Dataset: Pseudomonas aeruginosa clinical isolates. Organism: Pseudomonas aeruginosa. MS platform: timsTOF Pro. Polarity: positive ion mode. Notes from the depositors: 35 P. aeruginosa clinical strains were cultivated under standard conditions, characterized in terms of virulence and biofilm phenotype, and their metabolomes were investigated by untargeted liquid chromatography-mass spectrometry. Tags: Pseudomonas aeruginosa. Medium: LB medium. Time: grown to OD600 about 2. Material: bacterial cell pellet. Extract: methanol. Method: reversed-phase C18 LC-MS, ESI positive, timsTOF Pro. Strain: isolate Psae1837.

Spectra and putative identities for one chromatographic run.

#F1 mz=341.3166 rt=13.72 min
strong (>30%): 341.317 [precursor] 324.291 [C20H38NO2+ (loss of NH3)] 72.080 [C4H10N+]
medium (5-30%): 325.299 323.308 306.281 [C20H36NO+ (loss of H2O + NH3)] 270.240 265.179 264.137 123.117 [C9H15+] 115.088 98.059 95.086 [C7H11+] 83.083 81.070 [C6H9+] 69.069 67.055 [C5H7+] 55.053 [C4H7+]
Call: The ion is C20H41N2O2+.

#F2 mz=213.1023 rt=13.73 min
strong (>30%): 213.103 [precursor] 198.078 [C12H10N2O+•] 170.084 [C11H10N2+•] 169.076 [C11H9N2+ (loss of C2H4O)]
medium (5-30%): 184.153 184.090 168.070 153.047 143.073 [C10H9N+•] 140.145 131.062 115.059 113.040 102.047 [C8H6+•] 96.922 93.056 67.053 61.010
Call: Ion C13H13N2O+, likely [M+H]+ of C13H12N2O; structure open.
Ranked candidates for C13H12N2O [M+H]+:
  30% 6-Methoxyharman, COc1ccc2[nH]c3c(C)nccc3c2c1
  29% Harmine, COc1ccc2c(c1)[nH]c1c(C)nccc12
  41% none of these

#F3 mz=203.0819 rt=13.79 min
strong (>30%): 203.082 [precursor] 185.071 [C11H9N2O+ (loss of H2O)]
medium (5-30%): 186.073 183.059 155.061 [C10H7N2+ (loss of CH4O2)] 141.043 133.054 130.069 130.050 118.039 114.033 103.055 [C8H7+ (loss of C3H4N2O2)] 102.034 [C7H4N+ (loss of C4H7NO2)] 91.053 90.034 [C6H4N+ (loss of C5H7NO2)] 84.958 77.040 [C6H5+ (loss of C5H6N2O2)] 54.036
Call: Ion C11H11N2O2+, likely [M+H]+ of C11H10N2O2; structure open.
Ranked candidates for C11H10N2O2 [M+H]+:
  43% Vasicinone, O=c1c2ccccc2nc2n1CCC2O
  57% none of these

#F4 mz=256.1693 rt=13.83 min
strong (>30%): 256.170 [precursor] 184.077 [C12H10NO+ (loss of C5H12)]
medium (5-30%): 185.085 183.068 172.076 [C11H10NO+ (loss of C6H12)] 170.062 168.081 [C12H10N+ (loss of C5H12O)] 167.073 [C12H9N+•] 159.068 [C10H9NO+•] 156.081 [C11H10N+ (loss of C6H12O)] 129.070 [C10H9+ (loss of C7H13NO)]
weak (<5%): 198.092 [C13H12NO+ (loss of C4H10)] 146.056 130.066 [C9H8N+ (loss of C8H14O)] 128.049 [C9H6N+ (loss of C8H16O)] 120.046 116.049 [C8H6N+ (loss of C9H16O)] 105.033 [C7H5O+ (loss of C10H17N)]
Call: Level 4: C17H22NO+.

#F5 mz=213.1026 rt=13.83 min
strong (>30%): 198.080 [C12H10N2O+•] 170.084 [C11H10N2+•] 115.054 [C9H7+ (loss of C4H6N2O)] 98.059 [C5H8NO+ (loss of C8H5N)]
medium (5-30%): 213.100 [precursor] 169.076 [C11H9N2+ (loss of C2H4O)] 155.063 142.054 [C9H6N2+•] 141.058 140.051 127.088 114.036 105.043 98.095 89.039 [C7H5+ (loss of C6H8N2O)] 84.960 75.027 74.929
Call: Ion C13H13N2O+, likely [M+H]+ of C13H12N2O; structure open.
Ranked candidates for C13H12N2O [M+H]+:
  23% Harmine, COc1ccc2c(c1)[nH]c1c(C)nccc12
  8% 6-Methoxyharman, COc1ccc2[nH]c3c(C)nccc3c2c1
  69% none of these

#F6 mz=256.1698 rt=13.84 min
strong (>30%): 256.170 [precursor] 184.076 [C12H10NO+ (loss of C5H12)]
medium (5-30%): 185.083 [C12H11NO+•] 172.075 159.068 [C10H9NO+•] 156.081 [C11H10N+ (loss of C6H12O)]
weak (<5%): 198.091 186.091 183.069 173.081 170.060 168.080 [C12H10N+ (loss of C5H12O)] 167.073 [C12H9N+•] 166.067 145.049 144.045 [C9H6NO+ (loss of C8H16)] 141.057 130.064
Call: The ion is best explained as C17H22NO+.

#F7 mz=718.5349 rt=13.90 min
strong (>30%): 578.523 577.520 [C37H69O4+ (loss of C2H8NO4P)] 57.070 [C4H9+]
medium (5-30%): 580.526 579.524 577.557 [C38H73O3+ (loss of CH4NO5P)] 440.911 387.214 [C16H36O8P+] 282.277 278.891 198.902 196.120 154.128 123.116 [C9H15+] 111.117 [C8H15+] 95.088 81.068 55.058
Call: Lipid: PE 34:1 (C39H76NO8P, [M+H]+).

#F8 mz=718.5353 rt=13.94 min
strong (>30%): 578.520 577.518 [C37H69O4+ (loss of C2H8NO4P)]
medium (5-30%): 644.998 580.523 578.948 540.706 370.970 308.293 282.277 217.085 [C13H13O3+] 177.053 135.117 [C10H15+] 122.103 107.965 98.984 [H4O4P+] 85.100 83.085 [C6H11+] 69.071
Call: [M+H]+ of PE 34:1, C39H76NO8P (rule-based lipid annotation). Sum composition; the individual chains are not resolved.

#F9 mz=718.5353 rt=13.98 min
strong (>30%): 577.517 [C37H69O4+ (loss of C2H8NO4P)] 57.069
medium (5-30%): 672.349 578.518 473.106 314.277 312.081 283.282 267.123 [C14H19O5+] 265.255 135.004 97.101 [C7H13+] 95.086 [C7H11+] 83.088 81.068 69.069 [C5H9+] 67.053 55.055 [C4H7+]
Call: Level 3: PE 34:1 | C39H76NO8P | [M+H]+.

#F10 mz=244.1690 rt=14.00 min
strong (>30%): 244.170 [precursor]
medium (5-30%): 179.063 172.075 [C11H10NO+ (loss of C5H12)] 159.069 [C10H9NO+•] 158.061 [C10H8NO+ (loss of C6H14)] 144.082 [C10H10N+ (loss of C6H12O)] 131.068 130.065 [C9H8N+ (loss of C7H14O)] 120.044 [C7H6NO+ (loss of C9H16)] 118.067 115.057 110.978 109.065 [C7H9O+ (loss of C9H13N)] 105.039 70.065 [C4H8N+ (loss of C12H14O)] 68.012 56.966 55.052
Call: Ion C16H22NO+, likely [M+H]+ of C16H21NO; structure open.
Ranked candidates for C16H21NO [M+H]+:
  27% HHQ, CCCCCCCc1cc(=O)c2ccccc2[nH]1
  73% none of these

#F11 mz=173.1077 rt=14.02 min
strong (>30%): 173.108 [precursor]
medium (5-30%): 132.083 131.060 [C8H7N2+ (loss of C3H6)] 103.041 [C7H5N+•] 89.984 79.051 77.039 [C6H5+ (loss of C5H8N2)] 70.065 [C4H8N+ (loss of C7H5N)] 68.049 [C4H6N+ (loss of C7H7N)] 53.038 [C4H5+ (loss of C7H8N2)]
weak (<5%): 144.070 133.083 132.002 91.056 90.902 86.889 70.072
Call: The ion is C11H13N2+.

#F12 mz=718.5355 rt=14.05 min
strong (>30%): 578.519 577.517 57.068 55.055 [C4H7+]
medium (5-30%): 706.305 701.365 579.522 577.558 [C38H73O3+ (loss of CH4NO5P)] 544.082 516.979 309.307 266.257 239.238 [C16H31O+] 162.050 149.135 90.979 81.070 [C6H9+] 79.054 [C6H7+]
Call: Fragments are those of a phosphatidylethanolamine. Mass fits PE 34:1, C39H76NO8P, as [M+H]+.

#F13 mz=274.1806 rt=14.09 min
strong (>30%): 274.180 [precursor] 159.068 [C10H9NO+•]
medium (5-30%): 186.090 184.077 172.076 [C11H10NO+ (loss of C6H14O)] 162.056 [C9H8NO2+ (loss of C8H16)] 160.072 158.060 [C10H8NO+ (loss of C7H16O)] 150.935 146.060 [C9H8NO+ (loss of C8H16O)] 143.073 [C10H9N+•] 131.069 130.065 [C9H8N+ (loss of C8H16O2)] 120.044 [C7H6NO+ (loss of C10H18O)] 111.011 93.058 [C6H7N+•] 89.038 [C7H5+ (loss of C10H19NO2)] 71.048
Call: Ion C17H24NO2+, likely [M+H]+ of C17H23NO2; structure open. Likely class: Quinolines and derivatives.
Ranked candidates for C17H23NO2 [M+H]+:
  23% 2-n-octyl-4-hydroxyquinoline N-oxide, CCCCCCCCc1cc(O)c2ccccc2[n+]1[O-]
  3% 2-heptyl-1-methoxy-4(1H)-quinolinone, CCCCCCCc1cc(=O)c2ccccc2n1OC
  74% none of these

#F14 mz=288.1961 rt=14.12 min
strong (>30%): 288.197 [precursor] 188.070 [C11H10NO2+ (loss of C7H16)]
medium (5-30%): 205.107 183.070 176.068 175.063 [C10H9NO2+•] 166.994 160.075 [C10H10NO+ (loss of C8H16O)] 160.043 147.067 [C9H9NO+•] 133.052 [C8H7NO+•] 131.071 128.051 118.067 117.058 [C8H7N+•] 99.043 93.070 [C7H9+ (loss of C11H17NO2)] 90.977
Call: The ion is C18H26NO2+.

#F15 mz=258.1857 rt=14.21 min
strong (>30%): 258.185 [precursor] 172.076 [C11H10NO+ (loss of C6H14)] 159.068 [C10H9NO+•]
medium (5-30%): 218.930 160.964 147.068 [C9H9NO+•] 139.075 121.047 109.099 91.058 65.038 [C5H5+ (loss of C12H19NO)]
weak (<5%): 199.021 198.934 160.069 117.058 110.977 94.075 67.017 [C4H3O+ (loss of C13H21N)]
Call: Ion C17H24NO+, likely [M+H]+ of C17H23NO; structure open.
Ranked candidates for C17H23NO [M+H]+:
  30% 2-n-octyl-4-hydroxyquinoline, CCCCCCCCc1cc(=O)c2ccccc2[nH]1
  5% 2-(6-methylheptyl)-1H-quinolin-4-one, CC(C)CCCCCc1cc(=O)c2ccccc2[nH]1
  4% 2-(4-methylheptyl)-1H-quinolin-4-one, CCCC(C)CCCc1cc(=O)c2ccccc2[nH]1
  4% 2-(5-methylheptyl)-1H-quinolin-4-one, CCC(C)CCCCc1cc(=O)c2ccccc2[nH]1
  57% none of these

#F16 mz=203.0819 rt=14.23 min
strong (>30%): 185.072 [C11H9N2O+ (loss of H2O)]
medium (5-30%): 203.082 [precursor] 186.071 145.042 140.048 135.003 130.066 [C9H8N+ (loss of C2H3NO2)] 130.044 81.961 77.039 [C6H5+ (loss of C5H6N2O2)]
weak (<5%): 185.103 184.062 177.072 156.069 155.060 [C10H7N2+ (loss of CH4O2)] 115.055 99.080 92.049
Call: Level 3: C11H10N2O2 | [M+H]+ | Vasicinone or isomer | O=c1c2ccccc2nc2n1CCC2O

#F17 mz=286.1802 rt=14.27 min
strong (>30%): 286.181 [precursor]
medium (5-30%): 198.092 [C13H12NO+ (loss of C5H12O)] 184.075 [C12H10NO+ (loss of C6H14O)] 183.068 [C12H9NO+•] 172.076 [C11H10NO+ (loss of C7H14O)] 162.055 [C9H8NO2+ (loss of C9H16)] 159.067 [C10H9NO+•] 158.061 156.082 154.067 130.066 [C9H8N+ (loss of C9H16O2)]
weak (<5%): 199.096 175.063 [C10H9NO2+•] 174.056 [C10H8NO2+ (loss of C8H16)] 170.062 160.074 144.044 [C9H6NO+ (loss of C9H18O)] 55.054
Call: Level 3: C18H23NO2 | [M+H]+ | CCCCCC=CCc1c(C)c(O)c2ccccc2[n+]1[O-] or isomer

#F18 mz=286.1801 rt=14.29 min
strong (>30%): 286.180 [precursor]
medium (5-30%): 198.092 [C13H12NO+ (loss of C5H12O)] 184.076 [C12H10NO+ (loss of C6H14O)] 183.068 [C12H9NO+•] 162.054 [C9H8NO2+ (loss of C9H16)] 159.069 [C10H9NO+•] 158.060 [C10H8NO+ (loss of C8H16O)] 154.066 130.065 [C9H8N+ (loss of C9H16O2)]
weak (<5%): 175.062 172.074 156.082 [C11H10N+ (loss of C7H14O2)] 155.072 144.044 [C9H6NO+ (loss of C9H18O)] 132.044 [C8H6NO+ (loss of C10H18O)] 129.068 103.054 [C8H7+ (loss of C10H17NO2)] 57.070
Call: Level 3: C18H23NO2 | [M+H]+ | CCCCCC=CCc1c(C)c(O)c2ccccc2[n+]1[O-] or isomer

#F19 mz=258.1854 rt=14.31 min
strong (>30%): 258.185 [precursor] 172.075 [C11H10NO+ (loss of C6H14)] 159.068 [C10H9NO+•] 130.065 [C9H8N+ (loss of C8H16O)]
medium (5-30%): 229.088 196.074 188.069 186.087 173.088 158.065 154.057 149.129 145.122 131.072 [C9H9N+•] 120.952 120.045 [C7H6NO+ (loss of C10H18)] 85.064 79.018 [C5H3O+ (loss of C12H21N)]
Call: Ion C17H24NO+, likely [M+H]+ of C17H23NO; structure open.
Ranked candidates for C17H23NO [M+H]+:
  28% 2-n-octyl-4-hydroxyquinoline, CCCCCCCCc1cc(=O)c2ccccc2[nH]1
  4% 2-(6-methylheptyl)-1H-quinolin-4-one, CC(C)CCCCCc1cc(=O)c2ccccc2[nH]1
  4% 2-(4-methylheptyl)-1H-quinolin-4-one, CCCC(C)CCCc1cc(=O)c2ccccc2[nH]1
  4% 2-(5-methylheptyl)-1H-quinolin-4-one, CCC(C)CCCCc1cc(=O)c2ccccc2[nH]1
  60% none of these

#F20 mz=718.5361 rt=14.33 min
strong (>30%): 578.520 577.517
medium (5-30%): 673.365 579.532 265.279 216.060 176.066 151.147 136.066 123.116 [C9H15+] 121.102 [C9H13+] 109.101 [C8H13+] 85.064 [C5H9O+] 81.070 [C6H9+] 71.085 [C5H11+] 69.069 [C5H9+] 68.056 67.053
Call: Lipid: PE 34:1 (C39H76NO8P, [M+H]+). Sum composition; the individual chains are not resolved.
